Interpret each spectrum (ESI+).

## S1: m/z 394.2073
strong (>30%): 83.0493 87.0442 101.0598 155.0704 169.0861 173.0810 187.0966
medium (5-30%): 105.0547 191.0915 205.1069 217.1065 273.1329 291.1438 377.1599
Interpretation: Fragments: 155.0704 C8H11O3+, 101.0598 C5H9O2+, 87.0442 C4H7O2+, 83.0493 C5H7O+. C17H32NO9+; most likely C17H28O9 as [M+NH4]+. No structure assigned. Likely class: Carboxylic acids and derivatives. tR 7.0 min.
Structure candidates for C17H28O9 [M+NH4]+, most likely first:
CCC(O)CC(=O)OC(C)CC(=O)OC(C)CC(=O)OC(C)CC(=O)O (in silico): 0.09
COC(=O)CC(C)OC(=O)CC(C)OC(=O)CC(C)OC(=O)CC(C)O (in silico): 0.03
something else: 0.88

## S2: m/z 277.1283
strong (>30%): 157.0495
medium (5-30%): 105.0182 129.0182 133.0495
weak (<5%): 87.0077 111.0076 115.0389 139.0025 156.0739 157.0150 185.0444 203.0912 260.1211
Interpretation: Peaks explained: 157.0495 C7H9O4+, 133.0495 C5H9O4+, 129.0182 C5H5O4+, 105.0182 C3H5O4+. Putatively Triethyl citrate (C12H20O7, [M+H]+): CCOC(=O)CC(O)(CC(=O)OCC)C(=O)OCC. Compound class: Carboxylic acids and derivatives. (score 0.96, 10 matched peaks). tR 7.0 min.

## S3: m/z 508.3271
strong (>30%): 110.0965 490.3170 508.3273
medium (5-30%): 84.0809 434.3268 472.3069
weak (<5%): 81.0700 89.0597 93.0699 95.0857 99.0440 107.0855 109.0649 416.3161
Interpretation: Composition C28H46NO7+; not identified further. tR 7.0 min.

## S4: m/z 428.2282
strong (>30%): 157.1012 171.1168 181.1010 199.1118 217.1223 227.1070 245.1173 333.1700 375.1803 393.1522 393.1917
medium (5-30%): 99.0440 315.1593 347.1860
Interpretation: C21H34NO8+; most likely C21H30O8 as [M+NH4]+. No structure assigned. Likely class: Prenol lipids. tR 7.0 min.

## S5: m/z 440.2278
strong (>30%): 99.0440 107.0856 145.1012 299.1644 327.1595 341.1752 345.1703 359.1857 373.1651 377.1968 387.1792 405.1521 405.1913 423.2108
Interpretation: Composition C22H34NO8+; not identified further. tR 7.1 min.

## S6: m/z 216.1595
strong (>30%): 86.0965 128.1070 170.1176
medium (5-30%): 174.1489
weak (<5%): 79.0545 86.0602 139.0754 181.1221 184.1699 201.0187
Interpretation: Peaks explained: 174.1489 C9H20NO2+, 170.1176 C9H16NO2+, 128.1070 C7H14NO+, 86.0965 C5H12N+. Best structure, with high confidence: Ethyl 3-(N-butylacetamido)propionate, CCCCN(CCC(=O)OCC)C(C)=O (C11H21NO3, [M+H]+). Likely class: Carboxylic acids and derivatives. tR 7.1 min.
Structure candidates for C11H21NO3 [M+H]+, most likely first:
Ethyl 3-(N-butylacetamido)propionate, CCCCN(CCC(=O)OCC)C(C)=O: 0.96
something else: 0.04

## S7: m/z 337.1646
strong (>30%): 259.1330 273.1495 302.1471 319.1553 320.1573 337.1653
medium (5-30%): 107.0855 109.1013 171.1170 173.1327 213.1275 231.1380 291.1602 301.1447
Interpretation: Peaks explained: 273.1495 C17H21O3+, 259.1330 C16H19O3+. C18H25O6+; most likely C18H24O6 as [M+H]+. No structure assigned. tR 7.1 min.

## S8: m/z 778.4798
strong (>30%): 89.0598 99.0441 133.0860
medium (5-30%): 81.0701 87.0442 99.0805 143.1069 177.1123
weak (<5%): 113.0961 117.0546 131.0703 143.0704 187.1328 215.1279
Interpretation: C35H72NO17+; most likely C35H68O17 as [M+NH4]+. No structure assigned. tR 7.1 min.
Structure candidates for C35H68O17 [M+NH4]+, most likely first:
C#CCOCCOCCOCCOCCOCCOCCOCCOCCOCCOCCOCCOCCOCCOCCOCCOCCO: 0.16
something else: 0.84

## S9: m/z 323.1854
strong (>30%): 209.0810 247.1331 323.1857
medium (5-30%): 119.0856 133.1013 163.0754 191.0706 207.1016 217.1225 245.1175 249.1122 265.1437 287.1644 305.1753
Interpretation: Composition C18H27O5+; not identified further. tR 7.1 min.

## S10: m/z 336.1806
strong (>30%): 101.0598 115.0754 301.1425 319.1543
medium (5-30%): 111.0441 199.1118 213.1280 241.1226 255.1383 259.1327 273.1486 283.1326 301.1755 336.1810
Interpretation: Composition C18H26NO5+; not identified further. tR 7.1 min.

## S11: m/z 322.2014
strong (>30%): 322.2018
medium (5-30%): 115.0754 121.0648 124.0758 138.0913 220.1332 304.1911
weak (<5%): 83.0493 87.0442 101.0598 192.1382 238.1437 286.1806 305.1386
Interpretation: Fragment formulas: 304.1911 C18H26NO3+, 220.1332 C13H18NO2+, 138.0913 C8H12NO+, 124.0758 C7H10NO+, 121.0648 C8H9O+, 115.0754 C6H11O2+. Composition C18H28NO4+; not identified further. tR 7.1 min.

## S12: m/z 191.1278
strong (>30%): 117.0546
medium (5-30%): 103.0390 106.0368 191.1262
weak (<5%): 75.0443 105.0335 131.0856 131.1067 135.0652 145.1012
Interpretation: Peaks explained: 117.0546 C5H9O3+, 103.0390 C4H7O3+. C9H19O4+; most likely C9H18O4 as [M+H]+. No structure assigned. tR 7.1 min.

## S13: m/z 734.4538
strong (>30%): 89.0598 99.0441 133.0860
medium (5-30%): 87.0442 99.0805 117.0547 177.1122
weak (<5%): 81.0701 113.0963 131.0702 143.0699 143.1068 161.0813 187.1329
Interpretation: Fragment formulas: 133.0860 C6H13O3+, 117.0547 C5H9O3+, 99.0441 C5H7O2+, 89.0598 C4H9O2+. C33H68NO16+; most likely C33H64O16 as [M+NH4]+. No structure assigned. tR 7.2 min.

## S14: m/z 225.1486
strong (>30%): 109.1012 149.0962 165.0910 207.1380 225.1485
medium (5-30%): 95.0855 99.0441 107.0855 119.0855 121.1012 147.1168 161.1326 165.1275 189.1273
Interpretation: C13H21O3+; most likely C13H20O3 as [M+H]+. No structure assigned. tR 7.2 min.

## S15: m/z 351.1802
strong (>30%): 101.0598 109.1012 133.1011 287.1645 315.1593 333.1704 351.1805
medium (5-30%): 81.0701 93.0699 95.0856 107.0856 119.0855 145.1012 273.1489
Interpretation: Peaks explained: 333.1704 C19H25O5+, 101.0598 C5H9O2+. Composition C19H27O6+; not identified further. tR 7.2 min.

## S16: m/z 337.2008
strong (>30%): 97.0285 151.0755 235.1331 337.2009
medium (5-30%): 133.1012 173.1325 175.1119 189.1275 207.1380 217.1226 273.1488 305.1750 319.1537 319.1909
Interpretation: Composition C19H29O5+; not identified further. tR 7.2 min.

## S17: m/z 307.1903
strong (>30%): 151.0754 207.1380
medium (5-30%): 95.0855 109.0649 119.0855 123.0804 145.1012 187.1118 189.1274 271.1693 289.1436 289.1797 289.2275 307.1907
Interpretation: Composition C18H27O4+; not identified further. tR 7.2 min.

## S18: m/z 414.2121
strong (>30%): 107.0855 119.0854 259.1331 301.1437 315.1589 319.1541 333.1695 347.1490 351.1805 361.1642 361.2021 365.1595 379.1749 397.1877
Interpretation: Assigned ions: 379.1749 C20H27O7+, 365.1595 C19H25O7+, 361.1642 C20H25O6+, 333.1695 C19H25O5+. Composition C20H32NO8+; not identified further. tR 7.2 min.

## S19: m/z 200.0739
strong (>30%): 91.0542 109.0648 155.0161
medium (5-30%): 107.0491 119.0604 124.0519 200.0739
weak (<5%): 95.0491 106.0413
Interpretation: Composition C9H14NO2S+; not identified further. tR 7.3 min.

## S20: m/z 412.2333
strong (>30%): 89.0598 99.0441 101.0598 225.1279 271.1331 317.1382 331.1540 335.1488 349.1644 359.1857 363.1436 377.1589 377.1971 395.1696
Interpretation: Assigned ions: 359.1857 C21H27O5+, 99.0441 C5H7O2+, 89.0598 C4H9O2+. C21H34NO7+; most likely C21H30O7 as [M+NH4]+. No structure assigned. tR 7.3 min.

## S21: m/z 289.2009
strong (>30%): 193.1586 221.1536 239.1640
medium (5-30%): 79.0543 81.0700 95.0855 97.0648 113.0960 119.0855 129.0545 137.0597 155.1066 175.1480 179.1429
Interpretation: C15H29O5+; most likely C15H28O5 as [M+H]+. No structure assigned. tR 7.3 min.

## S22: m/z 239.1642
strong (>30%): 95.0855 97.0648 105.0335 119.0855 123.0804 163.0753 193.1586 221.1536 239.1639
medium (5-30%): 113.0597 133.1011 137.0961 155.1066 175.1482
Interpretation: Assigned ions: 221.1536 C14H21O2+, 193.1586 C13H21O+. Composition C14H23O3+; not identified further. Co-elutes with S21, which gives this ion as a fragment: possibly formed in the source. tR 7.3 min.

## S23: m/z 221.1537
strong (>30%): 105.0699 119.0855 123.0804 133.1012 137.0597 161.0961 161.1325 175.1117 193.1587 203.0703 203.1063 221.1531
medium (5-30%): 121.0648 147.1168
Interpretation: Composition C14H21O2+; not identified further. tR 7.3 min.

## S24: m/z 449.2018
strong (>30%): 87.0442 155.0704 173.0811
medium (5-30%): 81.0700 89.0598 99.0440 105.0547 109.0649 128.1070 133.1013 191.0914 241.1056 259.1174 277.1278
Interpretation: Composition C20H33O11+; not identified further. Likely class: Carboxylic acids and derivatives. tR 7.3 min.

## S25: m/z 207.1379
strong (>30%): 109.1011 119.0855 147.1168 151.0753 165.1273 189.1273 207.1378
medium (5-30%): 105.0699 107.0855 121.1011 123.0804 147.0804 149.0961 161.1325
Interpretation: Fragment formulas: 189.1273 C13H17O+, 165.1273 C11H17O+, 151.0753 C9H11O2+, 147.1168 C11H15+, 119.0855 C9H11+, 109.1011 C8H13+. Composition C13H19O2+; not identified further. Possibly formed in the source. tR 7.3 min.

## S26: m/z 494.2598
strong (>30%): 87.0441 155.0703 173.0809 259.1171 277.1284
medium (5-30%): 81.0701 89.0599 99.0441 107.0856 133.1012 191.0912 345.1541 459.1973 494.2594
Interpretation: C22H40NO11+; most likely C22H36O11 as [M+NH4]+. No structure assigned. Likely class: Carboxylic acids and derivatives. tR 7.3 min.
Structure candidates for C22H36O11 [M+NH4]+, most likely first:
CCOC(=O)CC(C)OC(=O)CC(C)OC(=O)CC(C)OC(=O)CC(C)OC(=O)CC(C)O (in silico): 0.13
something else: 0.87

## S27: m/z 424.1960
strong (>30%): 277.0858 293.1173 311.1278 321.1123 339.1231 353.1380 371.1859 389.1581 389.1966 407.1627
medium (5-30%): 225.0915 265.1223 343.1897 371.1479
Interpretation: C21H30NO8+; most likely C21H26O8 as [M+NH4]+. No structure assigned. tR 7.4 min.

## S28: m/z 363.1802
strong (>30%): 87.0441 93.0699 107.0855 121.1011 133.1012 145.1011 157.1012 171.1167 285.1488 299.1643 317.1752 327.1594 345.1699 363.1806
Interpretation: Fragment formulas: 345.1699 C20H25O5+, 327.1594 C20H23O4+, 299.1643 C19H23O3+, 107.0855 C8H11+. Composition C20H27O6+; not identified further. tR 7.4 min.

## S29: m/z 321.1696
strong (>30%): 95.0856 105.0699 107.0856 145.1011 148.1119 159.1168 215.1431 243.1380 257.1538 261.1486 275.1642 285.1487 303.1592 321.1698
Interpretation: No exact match. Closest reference: Burrodin, C=C1C(=O)OC2CC(C)C3C(O)CC(=O)C3(C)CC12 ([M+H]+ 265.1434), shifted by +56.0262 (+C3H4O). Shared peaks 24, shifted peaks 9. Ion C18H25O5+, neutral C18H24O5. The formula is firmer than the structure. tR 7.4 min.

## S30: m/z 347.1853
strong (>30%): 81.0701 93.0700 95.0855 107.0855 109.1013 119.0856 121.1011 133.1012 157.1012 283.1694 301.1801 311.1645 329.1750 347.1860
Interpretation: Composition C20H27O5+; not identified further. tR 7.4 min.

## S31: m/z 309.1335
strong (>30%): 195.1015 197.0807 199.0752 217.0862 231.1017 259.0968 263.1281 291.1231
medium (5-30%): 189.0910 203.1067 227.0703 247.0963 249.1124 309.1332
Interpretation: C16H21O6+; most likely C16H20O6 as [M+H]+. No structure assigned. Likely class: Prenol lipids. tR 7.4 min.
Structure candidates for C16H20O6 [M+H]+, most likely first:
COC1=C(OC)C(=O)C(CCC2(C)CCC(=O)O2)=C(C)C1=O: 0.30
COC1=C(OC)C(=O)C(CC=C(C)CCC(=O)O)=C(C)C1=O: 0.17
COCC12C(=O)C(OC)=CC(=O)C1CC=C(C)C2CC(=O)O: 0.09
C=CCC1=C(C(C)(C)CC(=O)O)C(=O)C(OC)=C(OC)C1=O: 0.04
something else: 0.40

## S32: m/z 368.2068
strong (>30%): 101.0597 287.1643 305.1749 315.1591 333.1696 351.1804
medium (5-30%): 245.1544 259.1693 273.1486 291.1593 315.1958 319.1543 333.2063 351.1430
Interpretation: C19H30NO6+; most likely C19H26O6 as [M+NH4]+. No structure assigned. tR 7.4 min.

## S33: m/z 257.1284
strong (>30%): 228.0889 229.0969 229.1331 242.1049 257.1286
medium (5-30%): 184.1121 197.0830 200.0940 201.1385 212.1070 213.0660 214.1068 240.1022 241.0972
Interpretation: Peaks explained: 229.1331 C14H17N2O+, 229.0969 C13H13N2O2+. Composition C15H17N2O2+; not identified further. tR 7.4 min.

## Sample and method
Source given for the study: environmental samples
Acquired on: Q Exactive
Study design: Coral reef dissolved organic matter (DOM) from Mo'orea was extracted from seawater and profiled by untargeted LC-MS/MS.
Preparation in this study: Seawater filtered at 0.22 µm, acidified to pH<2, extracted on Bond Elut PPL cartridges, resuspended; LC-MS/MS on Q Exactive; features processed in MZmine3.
Material: seawater DOM (PPL extract)
Setting: coral reef, Mo'orea
Method: Q Exactive LC-MS/MS, PPL extract
Dataset: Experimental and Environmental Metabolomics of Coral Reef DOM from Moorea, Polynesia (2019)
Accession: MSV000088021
